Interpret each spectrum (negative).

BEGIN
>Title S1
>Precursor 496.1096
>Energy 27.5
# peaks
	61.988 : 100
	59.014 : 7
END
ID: No annotation.

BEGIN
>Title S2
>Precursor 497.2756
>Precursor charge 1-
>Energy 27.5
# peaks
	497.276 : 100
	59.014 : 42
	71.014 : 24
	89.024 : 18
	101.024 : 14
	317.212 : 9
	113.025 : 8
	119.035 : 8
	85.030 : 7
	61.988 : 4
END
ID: Likely formula C26H42O9 ([M-H]-, ion C26H41O9-). Likely class: Prenol lipids.
Peak formulas, by exact mass: 497.276: precursor | 317.212: C20H29O3- loss of C6H12O6 | 119.035: C4H7O4- | 113.025: C5H5O3- | 101.024: C4H5O3- | 89.024: C3H5O3- | 85.030: C4H5O2- | 71.014: C3H3O2- | 59.014: C2H3O2-

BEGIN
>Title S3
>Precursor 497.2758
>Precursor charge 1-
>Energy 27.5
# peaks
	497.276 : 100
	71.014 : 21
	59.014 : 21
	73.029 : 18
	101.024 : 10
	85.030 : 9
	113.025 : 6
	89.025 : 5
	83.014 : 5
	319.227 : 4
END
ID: The ion is C26H41O9-.
Peak formulas, by exact mass: 497.276: precursor | 113.025: C5H5O3- | 101.024: C4H5O3- | 89.025: C3H5O3- | 85.030: C4H5O2- | 83.014: C4H3O2- | 73.029: C3H5O2- | 71.014: C3H3O2- | 59.014: C2H3O2-

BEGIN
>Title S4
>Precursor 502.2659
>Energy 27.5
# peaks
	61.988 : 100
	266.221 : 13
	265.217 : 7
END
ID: Unknown.

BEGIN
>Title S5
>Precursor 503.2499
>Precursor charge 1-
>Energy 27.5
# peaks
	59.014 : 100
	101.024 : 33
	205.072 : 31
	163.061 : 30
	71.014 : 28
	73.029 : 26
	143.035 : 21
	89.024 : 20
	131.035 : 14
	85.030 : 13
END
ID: Likely formula C24H40O11 ([M-H]-, ion C24H39O11-).
Peak formulas, by exact mass: 205.072: C8H13O6- | 163.061: C6H11O5- | 143.035: C6H7O4- | 131.035: C5H7O4- | 101.024: C4H5O3- | 89.024: C3H5O3- | 85.030: C4H5O2- | 73.029: C3H5O2- | 71.014: C3H3O2- | 59.014: C2H3O2-

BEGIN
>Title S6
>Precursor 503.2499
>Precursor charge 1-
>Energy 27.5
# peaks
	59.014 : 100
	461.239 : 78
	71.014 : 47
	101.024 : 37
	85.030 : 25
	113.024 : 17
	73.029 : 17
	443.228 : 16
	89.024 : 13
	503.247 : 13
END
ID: The ion is C24H39O11-.
Peak formulas, by exact mass: 503.247: precursor | 113.024: C5H5O3- | 101.024: C4H5O3- | 89.024: C3H5O3- | 85.030: C4H5O2- | 73.029: C3H5O2- | 71.014: C3H3O2- | 59.014: C2H3O2-

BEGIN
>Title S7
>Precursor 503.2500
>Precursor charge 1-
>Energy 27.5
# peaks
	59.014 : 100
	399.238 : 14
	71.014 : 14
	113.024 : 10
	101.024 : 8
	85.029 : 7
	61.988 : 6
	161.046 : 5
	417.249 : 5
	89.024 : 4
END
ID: Likely formula C24H40O11 ([M-H]-, ion C24H39O11-). Likely class: Prenol lipids.
Peak formulas, by exact mass: 161.046: C6H9O5- | 113.024: C5H5O3- | 101.024: C4H5O3- | 89.024: C3H5O3- | 85.029: C4H5O2- | 71.014: C3H3O2- | 59.014: C2H3O2-

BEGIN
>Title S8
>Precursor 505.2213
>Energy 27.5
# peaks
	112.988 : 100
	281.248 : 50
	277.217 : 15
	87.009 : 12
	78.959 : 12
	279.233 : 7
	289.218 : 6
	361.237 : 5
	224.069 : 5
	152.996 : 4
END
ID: Not annotated.

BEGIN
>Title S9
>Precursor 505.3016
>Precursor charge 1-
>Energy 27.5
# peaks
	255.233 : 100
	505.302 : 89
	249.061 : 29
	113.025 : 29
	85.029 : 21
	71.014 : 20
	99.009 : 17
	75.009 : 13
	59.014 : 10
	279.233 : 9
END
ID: The ion is C25H45O10-. Likely class: Fatty Acyls.
Peak formulas, by exact mass: 505.302: precursor | 279.233: C18H31O2- | 255.233: C16H31O2- | 249.061: C9H13O8- | 113.025: C5H5O3- | 99.009: C4H3O3- | 85.029: C4H5O2- | 75.009: C2H3O3- | 71.014: C3H3O2- | 59.014: C2H3O2-

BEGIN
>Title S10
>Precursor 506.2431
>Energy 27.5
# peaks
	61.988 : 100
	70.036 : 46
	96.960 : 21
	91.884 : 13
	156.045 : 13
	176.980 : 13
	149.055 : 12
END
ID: Not annotated.

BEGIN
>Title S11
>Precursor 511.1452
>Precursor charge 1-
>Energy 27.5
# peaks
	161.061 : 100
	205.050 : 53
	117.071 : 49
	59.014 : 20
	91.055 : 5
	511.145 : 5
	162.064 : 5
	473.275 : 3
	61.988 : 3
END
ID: Likely formula C23H28O13 ([M-H]-, ion C23H27O13-).
Peak formulas, by exact mass: 511.145: precursor | 205.050: C11H9O4- | 161.061: C10H9O2- | 117.071: C9H9- | 91.055: C7H7- | 59.014: C2H3O2-

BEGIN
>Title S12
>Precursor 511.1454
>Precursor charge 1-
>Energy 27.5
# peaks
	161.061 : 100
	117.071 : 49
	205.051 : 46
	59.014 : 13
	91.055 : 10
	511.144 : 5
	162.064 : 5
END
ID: Likely formula C23H28O13 ([M-H]-, ion C23H27O13-).
Peak formulas, by exact mass: 511.144: precursor | 205.051: C11H9O4- | 161.061: C10H9O2- | 117.071: C9H9- | 91.055: C7H7- | 59.014: C2H3O2-

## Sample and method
Organism listed for the study: Arundina graminifolia
Instrument: Q Exactive
Title: Reference metabolome of Arundina graminifolia, several tissues, redundant spectra removed
